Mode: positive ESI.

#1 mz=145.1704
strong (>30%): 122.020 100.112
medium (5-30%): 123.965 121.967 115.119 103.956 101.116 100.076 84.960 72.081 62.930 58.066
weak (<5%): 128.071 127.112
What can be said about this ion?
C8H21N2+; most likely C8H20N2 as [M+H]+. No structure assigned. Likely class: Organonitrogen compounds. Retention time: 2.5 min.
Possible structures for C8H20N2 [M+H]+ (probability): N,N'-diethylbutane-1,4-diamine, CCNCCCCNCC (0.32); other (0.68)
Annotated peaks: 58.066: C3H8N+; 72.081: C4H10N+; 100.112: C6H14N+

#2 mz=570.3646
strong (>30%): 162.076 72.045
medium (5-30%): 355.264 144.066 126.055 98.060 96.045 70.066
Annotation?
C30H52NO9+; most likely C30H51NO9 as [M+H]+. No structure assigned. Likely class: Steroids and steroid derivatives. Retention time: 3.2 min.
Annotated peaks: 70.066: C4H8N+; 72.045: C3H6NO+; 96.045: C5H6NO+; 98.060: C5H8NO+; 126.055: C6H8NO2+; 144.066: C6H10NO3+; 162.076: C6H12NO4+

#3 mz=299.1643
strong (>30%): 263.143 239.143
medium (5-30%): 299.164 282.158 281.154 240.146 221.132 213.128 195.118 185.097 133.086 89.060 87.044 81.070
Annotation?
The ion is C19H23O3+. Retention time: 3.2 min.
Annotated peaks: 81.070: C6H9+; 87.044: C4H7O2+; 185.097: C13H13O+; 195.118: C15H15+; 213.128: C15H17O+; 221.132: C17H17+; 239.143: C17H19O+; 263.143: C19H19O+; 281.154: C19H21O2+; 299.164: precursor

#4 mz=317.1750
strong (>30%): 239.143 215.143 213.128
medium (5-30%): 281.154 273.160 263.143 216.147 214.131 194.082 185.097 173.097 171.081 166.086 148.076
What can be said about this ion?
Best ion formula, uncertain: C19H25O4+. Retention time: 3.2 min.
Annotated peaks: 171.081: C12H11O+; 173.097: C12H13O+; 185.097: C13H13O+; 213.128: C15H17O+; 215.143: C15H19O+; 239.143: C17H19O+; 263.143: C19H19O+; 281.154: C19H21O2+

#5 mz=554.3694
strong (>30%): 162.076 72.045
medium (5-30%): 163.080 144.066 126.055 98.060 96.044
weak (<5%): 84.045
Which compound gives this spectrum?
The ion is C30H52NO8+. Likely class: Steroids and steroid derivatives. Retention time: 3.3 min.
Annotated peaks: 72.045: C3H6NO+; 84.045: C4H6NO+; 96.044: C5H6NO+; 98.060: C5H8NO+; 126.055: C6H8NO2+; 144.066: C6H10NO3+; 162.076: C6H12NO4+

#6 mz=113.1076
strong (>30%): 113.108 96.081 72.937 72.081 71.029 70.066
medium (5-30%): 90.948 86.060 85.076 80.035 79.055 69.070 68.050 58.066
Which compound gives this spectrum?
The ion is C6H13N2+. Retention time: 3.4 min.
Annotated peaks: 58.066: C3H8N+; 68.050: C4H6N+; 69.070: C5H9+; 70.066: C4H8N+; 72.081: C4H10N+; 85.076: C4H9N2+; 96.081: C6H10N+; 113.108: precursor

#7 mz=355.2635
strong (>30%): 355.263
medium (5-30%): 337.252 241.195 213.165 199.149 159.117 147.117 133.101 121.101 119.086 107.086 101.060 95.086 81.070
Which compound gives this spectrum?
The ion is C24H35O2+. Likely class: Steroids and steroid derivatives. Retention time: 3.5 min.
Annotated peaks: 81.070: C6H9+; 95.086: C7H11+; 101.060: C5H9O2+; 107.086: C8H11+; 119.086: C9H11+; 121.101: C9H13+; 133.101: C10H13+; 147.117: C11H15+; 159.117: C12H15+; 199.149: C15H19+; 213.165: C16H21+; 241.195: C18H25+; 337.252: C24H33O+; 355.263: precursor

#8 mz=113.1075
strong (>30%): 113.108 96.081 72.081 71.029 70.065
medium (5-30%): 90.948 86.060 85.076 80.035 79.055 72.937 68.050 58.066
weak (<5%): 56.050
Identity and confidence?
The ion is C6H13N2+. Retention time: 3.9 min.
Annotated peaks: 56.050: C3H6N+; 58.066: C3H8N+; 68.050: C4H6N+; 70.065: C4H8N+; 72.081: C4H10N+; 85.076: C4H9N2+; 96.081: C6H10N+; 113.108: precursor

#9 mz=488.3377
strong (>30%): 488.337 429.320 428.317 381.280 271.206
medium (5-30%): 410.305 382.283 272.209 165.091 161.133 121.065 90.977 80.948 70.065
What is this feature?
C29H46NO5+; most likely C29H45NO5 as [M+H]+. No structure assigned. Likely class: Steroids and steroid derivatives. Retention time: 3.9 min.
Annotated peaks: 70.065: C4H8N+; 121.065: C8H9O+; 161.133: C12H17+; 165.091: C10H13O2+; 271.206: C19H27O+; 381.280: C26H37O2+; 410.305: C24H42O5+•; 428.317: C27H42NO3+; 488.337: precursor

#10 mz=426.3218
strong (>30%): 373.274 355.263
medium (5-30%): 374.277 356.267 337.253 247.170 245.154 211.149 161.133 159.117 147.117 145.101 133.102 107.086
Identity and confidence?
[M+NH4]+ of C24H40O5. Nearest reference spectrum cholic acid, CC(CCC(=O)O)C1CCC2C3C(O)CC4CC(O)CCC4(C)C3CC(O)C12C; the fit is partial, so an isomer is as likely. Compound class: Steroids and steroid derivatives. Retention time: 3.9 min.
Annotated peaks: 107.086: C8H11+; 133.102: C10H13+; 145.101: C11H13+; 147.117: C11H15+; 159.117: C12H15+; 161.133: C12H17+; 337.253: C24H33O+; 355.263: C24H35O2+; 373.274: C24H37O3+

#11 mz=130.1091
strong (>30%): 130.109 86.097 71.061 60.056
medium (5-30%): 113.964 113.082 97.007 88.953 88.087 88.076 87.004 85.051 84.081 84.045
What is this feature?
C4H12N5+; most likely C4H11N5 as [M+H]+. No structure assigned. Likely class: Organonitrogen compounds. Retention time: 3.9 min.
Annotated peaks: 71.061: C3H7N2+; 88.087: C3H10N3+; 113.082: C4H9N4+; 130.109: precursor

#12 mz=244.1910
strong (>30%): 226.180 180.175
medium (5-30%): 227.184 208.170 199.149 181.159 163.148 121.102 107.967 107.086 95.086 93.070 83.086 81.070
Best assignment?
C13H26NO3+; most likely C13H25NO3 as [M+H]+. No structure assigned. Likely class: Fatty Acyls. Retention time: 4.0 min.
Possible structures for C13H25NO3 [M+H]+ (probability): 13-amino-13-oxotridecanoic acid, NC(=O)CCCCCCCCCCCC(=O)O (in silico) (0.21); other (0.79)
Annotated peaks: 81.070: C6H9+; 83.086: C6H11+; 93.070: C7H9+; 95.086: C7H11+; 107.086: C8H11+; 121.102: C9H13+; 163.148: C12H19+; 180.175: C12H22N+; 181.159: C12H21O+; 208.170: C13H22NO+; 226.180: C13H24NO2+

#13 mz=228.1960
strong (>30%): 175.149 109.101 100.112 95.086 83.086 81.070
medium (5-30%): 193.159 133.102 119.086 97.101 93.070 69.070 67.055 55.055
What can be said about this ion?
The ion is C13H26NO2+. Likely class: Fatty Acyls. Retention time: 4.0 min.
Annotated peaks: 55.055: C4H7+; 67.055: C5H7+; 69.070: C5H9+; 81.070: C6H9+; 83.086: C6H11+; 93.070: C7H9+; 95.086: C7H11+; 97.101: C7H13+; 100.112: C6H14N+; 109.101: C8H13+; 119.086: C9H11+; 133.102: C10H13+; 175.149: C13H19+; 193.159: C13H21O+

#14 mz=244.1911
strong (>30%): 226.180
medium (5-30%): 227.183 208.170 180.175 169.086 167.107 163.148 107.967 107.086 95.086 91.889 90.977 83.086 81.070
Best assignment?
C13H26NO3+; most likely C13H25NO3 as [M+H]+. No structure assigned. Likely class: Fatty Acyls. Retention time: 4.1 min.
Possible structures for C13H25NO3 [M+H]+ (probability): 13-amino-13-oxotridecanoic acid, NC(=O)CCCCCCCCCCCC(=O)O (in silico) (0.21); other (0.79)
Annotated peaks: 81.070: C6H9+; 83.086: C6H11+; 95.086: C7H11+; 107.086: C8H11+; 163.148: C12H19+; 167.107: C10H15O2+; 180.175: C12H22N+; 208.170: C13H22NO+; 226.180: C13H24NO2+

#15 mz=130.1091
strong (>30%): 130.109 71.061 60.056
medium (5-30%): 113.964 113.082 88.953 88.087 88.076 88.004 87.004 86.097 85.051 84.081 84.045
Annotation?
C4H12N5+; most likely C4H11N5 as [M+H]+. No structure assigned. Likely class: Organonitrogen compounds. Retention time: 4.2 min.
Annotated peaks: 71.061: C3H7N2+; 88.087: C3H10N3+; 113.082: C4H9N4+; 130.109: precursor

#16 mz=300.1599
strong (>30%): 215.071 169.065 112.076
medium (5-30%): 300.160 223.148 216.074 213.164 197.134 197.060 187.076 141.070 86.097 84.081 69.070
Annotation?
C18H22NO3+; most likely C18H21NO3 as [M+H]+. No structure assigned. Retention time: 4.2 min.
Possible structures for C18H21NO3 [M+H]+ (probability): O=C(C=CC=CC=Cc1ccc(O)c(O)c1)N1CCCCC1 (0.45); O=C(CC=CC=Cc1ccc2c(c1)OCO2)N1CCCCC1 (0.09); other (0.46)
Annotated peaks: 69.070: C5H9+; 84.081: C5H10N+; 86.097: C5H12N+; 112.076: C6H10NO+; 141.070: C11H9+; 169.065: C12H9O+; 187.076: C12H11O2+; 197.060: C13H9O2+; 197.134: C15H17+; 213.164: C16H21+; 215.071: C13H11O3+; 223.148: C17H19+; 300.160: precursor

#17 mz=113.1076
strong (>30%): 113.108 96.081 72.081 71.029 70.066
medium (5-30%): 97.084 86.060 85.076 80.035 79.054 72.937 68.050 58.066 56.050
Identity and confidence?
The ion is C6H13N2+. Retention time: 4.2 min.
Annotated peaks: 56.050: C3H6N+; 58.066: C3H8N+; 68.050: C4H6N+; 70.066: C4H8N+; 72.081: C4H10N+; 85.076: C4H9N2+; 96.081: C6H10N+; 113.108: precursor

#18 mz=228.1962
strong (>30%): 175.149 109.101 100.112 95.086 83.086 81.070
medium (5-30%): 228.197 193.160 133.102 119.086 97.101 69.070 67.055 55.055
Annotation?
The ion is C13H26NO2+. Likely class: Fatty Acyls. Retention time: 4.4 min.
Annotated peaks: 55.055: C4H7+; 67.055: C5H7+; 69.070: C5H9+; 81.070: C6H9+; 83.086: C6H11+; 95.086: C7H11+; 97.101: C7H13+; 100.112: C6H14N+; 109.101: C8H13+; 119.086: C9H11+; 133.102: C10H13+; 175.149: C13H19+; 193.160: C13H21O+; 228.197: precursor

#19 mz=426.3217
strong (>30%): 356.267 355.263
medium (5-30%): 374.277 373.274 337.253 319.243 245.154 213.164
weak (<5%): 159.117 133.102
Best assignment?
cholic acid, CC(CCC(=O)O)C1CCC2C3C(O)CC4CC(O)CCC4(C)C3CC(O)C12C or a close isomer (C24H40O5, [M+NH4]+). Likely class: Steroids and steroid derivatives. Retention time: 4.4 min.
Possible structures for C24H40O5 [M+NH4]+ (probability): cholic acid, CC(CCC(=O)O)C1CCC2C3C(O)CC4CC(O)CCC4(C)C3CC(O)C12C (0.45); Muricholic acid, CC(CCC(=O)O)C1CCC2C3C(O)C(O)C4CC(O)CCC4(C)C3CCC12C (0.10); CC(CCC(=O)O)C1C(O)CC2C3C(O)CC4CCCCC4(C)C3CC(O)C21C (0.07); CC(CCC(=O)O)C1CC(O)C2C3CCC4CC(O)CCC4(C)C3C(O)CC12C (0.05); 1,3,12-Trihydroxycholan-24-oic acid, CC(CCC(=O)O)C1CCC2C3CCC4CC(O)CC(O)C4(C)C3CC(O)C12C (0.04); other (0.29)
Annotated peaks: 133.102: C10H13+; 159.117: C12H15+; 213.164: C16H21+; 337.253: C24H33O+; 355.263: C24H35O2+; 373.274: C24H37O3+

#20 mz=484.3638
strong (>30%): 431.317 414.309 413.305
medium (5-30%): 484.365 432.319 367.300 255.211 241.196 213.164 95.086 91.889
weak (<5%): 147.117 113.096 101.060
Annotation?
C27H50NO6+; most likely C27H46O6 as [M+NH4]+. No structure assigned. Likely class: Steroids and steroid derivatives. Retention time: 4.5 min.
Possible structures for C27H46O6 [M+NH4]+ (probability): CC(CCC(O)C(C)C(=O)O)C1CCC2C3C(O)CC4CC(O)CCC4(C)C3CC(O)C12C (0.13); CC(CCCC(C)(O)C(=O)O)C1CCC2C3C(O)CC4CC(O)CCC4(C)C3CC(O)C12C (0.11); CC(CCC(O)C(C)C(=O)O)C1C(O)CC2C3C(O)CC4CC(O)CCC4(C)C3CCC21C (0.03); other (0.73)
Annotated peaks: 95.086: C7H11+; 101.060: C5H9O2+; 113.096: C7H13O+; 147.117: C11H15+; 213.164: C16H21+; 241.196: C18H25+; 255.211: C19H27+; 367.300: C26H39O+; 413.305: C27H41O3+; 431.317: C27H43O4+; 484.365: precursor

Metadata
Organism or sample type: Homo sapiens
Acquired on: Q Exactive
Study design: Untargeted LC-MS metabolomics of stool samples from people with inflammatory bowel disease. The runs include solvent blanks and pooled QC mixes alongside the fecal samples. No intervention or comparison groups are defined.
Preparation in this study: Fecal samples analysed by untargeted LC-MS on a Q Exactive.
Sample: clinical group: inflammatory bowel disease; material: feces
Data set: IBD Stool Samples Metabolomics
MassIVE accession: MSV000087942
